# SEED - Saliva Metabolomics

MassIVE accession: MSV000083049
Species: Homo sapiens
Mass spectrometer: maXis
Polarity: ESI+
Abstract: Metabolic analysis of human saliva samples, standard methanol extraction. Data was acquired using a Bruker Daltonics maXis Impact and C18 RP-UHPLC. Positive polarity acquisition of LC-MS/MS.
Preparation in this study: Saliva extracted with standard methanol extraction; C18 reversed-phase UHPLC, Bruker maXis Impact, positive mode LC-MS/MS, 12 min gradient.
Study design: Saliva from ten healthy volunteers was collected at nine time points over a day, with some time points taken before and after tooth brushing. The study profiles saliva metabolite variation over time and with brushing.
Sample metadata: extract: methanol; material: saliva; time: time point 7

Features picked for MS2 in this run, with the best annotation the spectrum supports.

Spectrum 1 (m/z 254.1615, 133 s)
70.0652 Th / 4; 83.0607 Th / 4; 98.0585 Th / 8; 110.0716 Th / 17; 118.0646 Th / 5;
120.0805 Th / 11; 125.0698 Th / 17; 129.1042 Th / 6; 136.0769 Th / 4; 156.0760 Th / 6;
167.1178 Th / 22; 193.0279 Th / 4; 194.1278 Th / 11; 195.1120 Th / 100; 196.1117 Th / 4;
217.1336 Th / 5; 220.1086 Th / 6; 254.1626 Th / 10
C11H20N5O2+; most likely C11H19N5O2 as [M+H]+. No structure assigned. Likely class: Carboxylic acids and derivatives.
Assigned peaks: 254.1626 C11H20N5O2+ precursor | 195.1120 C10H15N2O2+ | 194.1278 C10H16N3O+ | 167.1178 C9H15N2O+ | 156.0760 C6H10N3O2+ | 120.0805 C8H10N+ | 118.0646 C8H8N+ | 110.0716 C5H8N3+ | 70.0652 C4H8N+
Chance of each structure for C11H19N5O2 [M+H]+: Verpacamide A, NC(N)=NCCCC1NC(=O)C2CCCN2C1=O: 0.34 | something else: 0.66

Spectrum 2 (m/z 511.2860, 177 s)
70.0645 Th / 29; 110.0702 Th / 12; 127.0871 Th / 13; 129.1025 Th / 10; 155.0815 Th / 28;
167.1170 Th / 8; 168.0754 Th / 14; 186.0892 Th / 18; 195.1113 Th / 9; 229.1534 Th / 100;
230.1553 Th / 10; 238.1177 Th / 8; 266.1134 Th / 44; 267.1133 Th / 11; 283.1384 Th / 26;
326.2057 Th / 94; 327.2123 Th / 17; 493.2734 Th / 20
C23H39N6O7+; most likely C23H38N6O7 as [M+H]+. No structure assigned.
Assigned peaks: 267.1133 C16H15N2O2+ | 266.1134 C12H16N3O4+ | 238.1177 C11H16N3O3+ | 129.1025 C6H13N2O+ | 127.0871 C6H11N2O+ | 70.0645 C4H8N+

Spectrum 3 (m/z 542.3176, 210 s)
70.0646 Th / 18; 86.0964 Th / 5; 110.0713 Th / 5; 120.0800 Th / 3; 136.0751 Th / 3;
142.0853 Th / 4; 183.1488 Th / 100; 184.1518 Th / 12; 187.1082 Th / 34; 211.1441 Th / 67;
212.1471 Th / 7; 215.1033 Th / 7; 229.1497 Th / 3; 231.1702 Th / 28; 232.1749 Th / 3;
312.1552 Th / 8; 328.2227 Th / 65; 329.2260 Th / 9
C25H44N5O8+; most likely C25H43N5O8 as [M+H]+. No structure assigned.
Assigned peaks: 328.2227 C16H30N3O4+ | 312.1552 C14H22N3O5+ | 231.1702 C11H23N2O3+ | 215.1033 C9H15N2O4+ | 211.1441 C11H19N2O2+ | 187.1082 C8H15N2O3+ | 183.1488 C10H19N2O+ | 110.0713 C5H8N3+ | 86.0964 C5H12N+ | 70.0646 C4H8N+
Chance of each structure for C25H43N5O8 [M+H]+: CC(C)CC(NC(=O)C1CCCN1C(=O)C(NC(=O)C(N)CC(=O)O)C(C)C)C(=O)NC(C(=O)O)C(C)C (in silico): 0.14 | CCC(C)C(NC(=O)C1CCCN1C(=O)C(NC(=O)C(N)CC(=O)O)C(C)C)C(=O)NC(C(=O)O)C(C)C (in silico): 0.06 | something else: 0.80

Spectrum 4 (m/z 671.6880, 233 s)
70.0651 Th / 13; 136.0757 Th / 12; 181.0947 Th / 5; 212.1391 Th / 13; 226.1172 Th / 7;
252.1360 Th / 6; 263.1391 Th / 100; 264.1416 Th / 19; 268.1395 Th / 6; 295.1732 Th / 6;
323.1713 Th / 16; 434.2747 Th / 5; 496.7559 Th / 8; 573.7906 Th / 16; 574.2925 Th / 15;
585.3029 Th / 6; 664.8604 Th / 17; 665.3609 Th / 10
Unassigned.

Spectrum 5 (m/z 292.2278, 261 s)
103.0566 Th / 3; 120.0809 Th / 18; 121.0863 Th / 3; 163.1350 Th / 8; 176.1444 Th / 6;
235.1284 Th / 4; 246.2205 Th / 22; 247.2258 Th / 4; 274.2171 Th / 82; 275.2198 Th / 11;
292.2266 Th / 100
C18H30NO2+; most likely C18H29NO2 as [M+H]+. No structure assigned.
Assigned peaks: 292.2266 C18H30NO2+ precursor | 274.2171 C18H28NO+ | 246.2205 C17H28N+ | 176.1444 C12H18N+ | 120.0809 C8H10N+

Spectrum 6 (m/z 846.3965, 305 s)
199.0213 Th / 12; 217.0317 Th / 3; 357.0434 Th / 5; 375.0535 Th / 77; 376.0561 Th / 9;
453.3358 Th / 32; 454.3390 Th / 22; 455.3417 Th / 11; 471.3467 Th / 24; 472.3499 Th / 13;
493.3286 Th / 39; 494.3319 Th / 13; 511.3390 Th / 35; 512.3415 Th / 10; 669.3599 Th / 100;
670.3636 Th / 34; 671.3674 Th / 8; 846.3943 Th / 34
Unknown.

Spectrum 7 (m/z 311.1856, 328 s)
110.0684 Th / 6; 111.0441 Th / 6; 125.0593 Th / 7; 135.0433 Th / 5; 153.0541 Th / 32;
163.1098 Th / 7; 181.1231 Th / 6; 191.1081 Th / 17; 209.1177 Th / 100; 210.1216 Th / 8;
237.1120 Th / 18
C17H27O5+; most likely C17H26O5 as [M+H]+. No structure assigned.
Assigned peaks: 237.1120 C13H17O4+ | 209.1177 C12H17O3+ | 181.1231 C11H17O2+ | 153.0541 C8H9O3+ | 135.0433 C8H7O2+ | 125.0593 C7H9O2+ | 111.0441 C6H7O2+

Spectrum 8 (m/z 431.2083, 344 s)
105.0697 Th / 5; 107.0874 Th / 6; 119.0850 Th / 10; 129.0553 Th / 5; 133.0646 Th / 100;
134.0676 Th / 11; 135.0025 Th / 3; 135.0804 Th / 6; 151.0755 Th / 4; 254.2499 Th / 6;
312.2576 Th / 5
C24H31O7+; most likely C24H30O7 as [M+H]+. No structure assigned.
Assigned peaks: 151.0755 C9H11O2+ | 135.0804 C9H11O+ | 133.0646 C9H9O+ | 129.0553 C6H9O3+ | 119.0850 C9H11+ | 105.0697 C8H9+

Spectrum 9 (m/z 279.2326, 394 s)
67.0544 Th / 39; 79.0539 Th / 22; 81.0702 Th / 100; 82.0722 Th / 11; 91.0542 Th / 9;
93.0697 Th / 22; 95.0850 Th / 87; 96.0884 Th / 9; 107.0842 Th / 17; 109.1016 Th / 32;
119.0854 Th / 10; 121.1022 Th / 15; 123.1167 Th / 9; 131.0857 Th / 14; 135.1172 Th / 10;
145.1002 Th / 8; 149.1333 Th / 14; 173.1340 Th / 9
The ion is C18H31O2+.
Assigned peaks: 149.1333 C11H17+ | 145.1002 C11H13+ | 135.1172 C10H15+ | 131.0857 C10H11+ | 123.1167 C9H15+ | 121.1022 C9H13+ | 119.0854 C9H11+ | 109.1016 C8H13+ | 95.0850 C7H11+ | 93.0697 C7H9+ | 91.0542 C7H7+ | 81.0702 C6H9+ | 79.0539 C6H7+ | 67.0544 C5H7+

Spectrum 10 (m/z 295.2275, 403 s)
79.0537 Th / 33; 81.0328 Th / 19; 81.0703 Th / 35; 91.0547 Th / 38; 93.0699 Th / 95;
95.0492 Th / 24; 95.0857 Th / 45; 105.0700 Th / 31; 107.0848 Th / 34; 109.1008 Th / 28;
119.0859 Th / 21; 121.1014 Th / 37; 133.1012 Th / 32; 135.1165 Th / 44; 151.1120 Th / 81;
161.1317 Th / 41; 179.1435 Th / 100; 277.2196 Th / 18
The ion is C18H31O3+.
Assigned peaks: 179.1435 C12H19O+ | 161.1317 C12H17+ | 151.1120 C10H15O+ | 135.1165 C10H15+ | 133.1012 C10H13+ | 121.1014 C9H13+ | 119.0859 C9H11+ | 109.1008 C8H13+ | 107.0848 C8H11+ | 105.0700 C8H9+ | 95.0857 C7H11+ | 95.0492 C6H7O+ | 93.0699 C7H9+ | 91.0547 C7H7+ | 81.0703 C6H9+ | 81.0328 C5H5O+ | 79.0537 C6H7+

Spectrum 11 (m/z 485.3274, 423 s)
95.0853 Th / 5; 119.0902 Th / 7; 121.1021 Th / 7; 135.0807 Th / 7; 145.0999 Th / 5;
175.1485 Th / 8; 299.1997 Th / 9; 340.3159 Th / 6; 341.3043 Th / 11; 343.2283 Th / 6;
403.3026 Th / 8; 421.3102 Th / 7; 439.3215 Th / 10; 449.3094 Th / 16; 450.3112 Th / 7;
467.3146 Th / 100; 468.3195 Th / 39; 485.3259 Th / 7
The ion is C30H45O5+.
Assigned peaks: 485.3259 C30H45O5+ precursor | 467.3146 C30H43O4+ | 439.3215 C29H43O3+ | 421.3102 C29H41O2+ | 343.2283 C22H31O3+ | 299.1997 C20H27O2+ | 175.1485 C13H19+ | 135.0807 C9H11O+ | 121.1021 C9H13+ | 95.0853 C7H11+
Chance of each structure for C30H44O5 [M+H]+: Ganolucidic Acid E, CC(=CCCC(C)C1CC(O)C2(C)C3=C(C(=O)CC12C)C1(C)CCC(=O)C(C)(C)C1CC3)C(=O)O: 0.15 | CC(=CCCC(C)C1CC(O)C2(C)C3=C(CCC12C)C1(C)CCC(=O)C(C)(C)C1CC3=O)C(=O)O: 0.11 | CC(=CCCC(C)C1CCC2(C)C3=C(C(=O)CC12C)C1(C)CCC(O)C(C)(C)C1CC3=O)C(=O)O: 0.10 | something else: 0.64

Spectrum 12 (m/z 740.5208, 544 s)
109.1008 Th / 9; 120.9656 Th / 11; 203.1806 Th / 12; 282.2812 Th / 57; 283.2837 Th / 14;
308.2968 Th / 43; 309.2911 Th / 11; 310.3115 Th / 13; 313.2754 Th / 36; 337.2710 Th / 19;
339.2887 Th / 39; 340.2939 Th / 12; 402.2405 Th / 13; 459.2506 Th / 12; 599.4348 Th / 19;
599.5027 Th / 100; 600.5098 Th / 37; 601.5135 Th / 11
Fragments are those of a phosphatidylethanolamine. Mass fits PE 36:4, C41H74NO8P, as [M+H]+.
Assigned peaks: 600.5098 C35H71NO4P+ | 599.5027 C39H67O4+ | 459.2506 C23H40O7P+ | 339.2887 C21H39O3+ | 313.2754 C19H37O3+ | 310.3115 C20H40NO+ | 203.1806 C15H23+ | 109.1008 C8H13+

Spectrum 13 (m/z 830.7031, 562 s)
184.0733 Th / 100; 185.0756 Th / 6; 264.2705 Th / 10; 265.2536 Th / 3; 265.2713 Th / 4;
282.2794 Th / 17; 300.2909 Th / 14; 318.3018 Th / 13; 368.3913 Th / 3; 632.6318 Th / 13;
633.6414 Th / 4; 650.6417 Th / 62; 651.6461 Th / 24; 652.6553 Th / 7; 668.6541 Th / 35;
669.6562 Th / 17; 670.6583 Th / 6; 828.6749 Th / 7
[M+H]+ of PC O-40:1, C48H96NO7P (rule-based lipid annotation).
Assigned peaks: 668.6541 C42H86NO4+ | 650.6417 C42H84NO3+ | 632.6318 C42H82NO2+ | 318.3018 C18H40NO3+ | 300.2909 C18H38NO2+ | 282.2794 C18H36NO+ | 184.0733 C5H15NO4P+

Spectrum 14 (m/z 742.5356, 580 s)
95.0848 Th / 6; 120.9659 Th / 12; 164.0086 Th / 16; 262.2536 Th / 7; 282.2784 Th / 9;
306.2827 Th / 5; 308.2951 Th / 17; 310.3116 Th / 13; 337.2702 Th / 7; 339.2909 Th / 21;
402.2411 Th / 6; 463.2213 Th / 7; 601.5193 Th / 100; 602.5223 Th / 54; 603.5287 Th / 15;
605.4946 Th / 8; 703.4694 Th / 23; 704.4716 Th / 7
[M+H]+ of PE 36:3, C41H76NO8P (rule-based lipid annotation).
Assigned peaks: 601.5193 C39H69O4+ | 339.2909 C21H39O3+ | 310.3116 C20H40NO+ | 308.2951 C20H38NO+ | 282.2784 C18H36NO+ | 262.2536 C18H32N+ | 95.0848 C7H11+

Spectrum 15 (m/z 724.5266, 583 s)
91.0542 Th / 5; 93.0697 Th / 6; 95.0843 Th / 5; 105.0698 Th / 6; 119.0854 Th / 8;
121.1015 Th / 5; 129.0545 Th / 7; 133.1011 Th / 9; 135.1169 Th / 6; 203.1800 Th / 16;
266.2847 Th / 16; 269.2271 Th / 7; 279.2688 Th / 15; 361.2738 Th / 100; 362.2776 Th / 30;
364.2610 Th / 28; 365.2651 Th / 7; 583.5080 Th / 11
C41H75NO7P+; most likely C41H74NO7P as [M+H]+. No structure assigned.
Assigned peaks: 583.5080 C39H67O3+ | 364.2610 C18H39NO4P+ | 361.2738 C23H37O3+ | 279.2688 C19H35O+ | 269.2271 C20H29+ | 266.2847 C18H36N+ | 203.1800 C15H23+ | 135.1169 C10H15+ | 133.1011 C10H13+ | 129.0545 C6H9O3+ | 121.1015 C9H13+ | 119.0854 C9H11+ | 105.0698 C8H9+ | 93.0697 C7H9+ | 91.0542 C7H7+

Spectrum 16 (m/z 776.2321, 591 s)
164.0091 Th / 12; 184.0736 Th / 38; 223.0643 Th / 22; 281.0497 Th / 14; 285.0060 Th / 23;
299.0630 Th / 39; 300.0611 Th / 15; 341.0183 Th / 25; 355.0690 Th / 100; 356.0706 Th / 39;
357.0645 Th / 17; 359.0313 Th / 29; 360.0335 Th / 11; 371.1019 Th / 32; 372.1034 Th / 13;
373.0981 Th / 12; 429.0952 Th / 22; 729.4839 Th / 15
No annotation.

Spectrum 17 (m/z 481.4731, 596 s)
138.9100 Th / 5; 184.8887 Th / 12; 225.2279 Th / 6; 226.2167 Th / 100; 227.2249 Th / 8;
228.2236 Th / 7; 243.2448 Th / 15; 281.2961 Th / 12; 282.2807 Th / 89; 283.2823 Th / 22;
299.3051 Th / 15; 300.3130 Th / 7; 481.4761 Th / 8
C30H61N2O2+; most likely C30H60N2O2 as [M+H]+. No structure assigned.
Assigned peaks: 481.4761 C30H61N2O2+ precursor | 299.3051 C18H39N2O+ | 282.2807 C18H36NO+ | 281.2961 C18H37N2+ | 226.2167 C14H28NO+
Chance of each structure for C30H60N2O2 [M+H]+: CCCCCCCCCCCCCCCC(=O)NCCNC(=O)CCCCCCCCCCC (in silico): 0.18 | something else: 0.82

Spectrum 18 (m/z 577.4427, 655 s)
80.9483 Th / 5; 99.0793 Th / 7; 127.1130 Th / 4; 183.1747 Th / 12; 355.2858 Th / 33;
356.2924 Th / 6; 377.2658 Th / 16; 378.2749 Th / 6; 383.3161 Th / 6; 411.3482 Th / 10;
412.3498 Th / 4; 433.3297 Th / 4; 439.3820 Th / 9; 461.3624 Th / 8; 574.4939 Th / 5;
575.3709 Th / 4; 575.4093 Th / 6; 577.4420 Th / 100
C33H62NaO6+; most likely C33H62O6 as [M+Na]+. No structure assigned. Likely class: Glycerolipids.
Assigned peaks: 577.4420 C33H62NaO6+ precursor | 461.3624 C27H50NaO4+ | 433.3297 C25H46NaO4+ | 411.3482 C25H47O4+ | 383.3161 C23H43O4+ | 377.2658 C21H38NaO4+ | 355.2858 C21H39O4+ | 183.1747 C12H23O+

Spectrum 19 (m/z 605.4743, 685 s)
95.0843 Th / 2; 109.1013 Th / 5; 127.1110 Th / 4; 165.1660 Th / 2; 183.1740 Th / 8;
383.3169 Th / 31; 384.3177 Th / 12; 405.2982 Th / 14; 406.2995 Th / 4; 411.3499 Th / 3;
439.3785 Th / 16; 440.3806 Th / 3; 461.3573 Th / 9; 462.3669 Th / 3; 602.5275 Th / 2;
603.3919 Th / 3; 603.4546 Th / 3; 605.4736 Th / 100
C35H66NaO6+; most likely C35H66O6 as [M+Na]+. No structure assigned. Likely class: Glycerolipids.
Assigned peaks: 605.4736 C35H66NaO6+ precursor | 405.2982 C23H42NaO4+ | 383.3169 C23H43O4+ | 183.1740 C12H23O+ | 127.1110 C8H15O+ | 109.1013 C8H13+
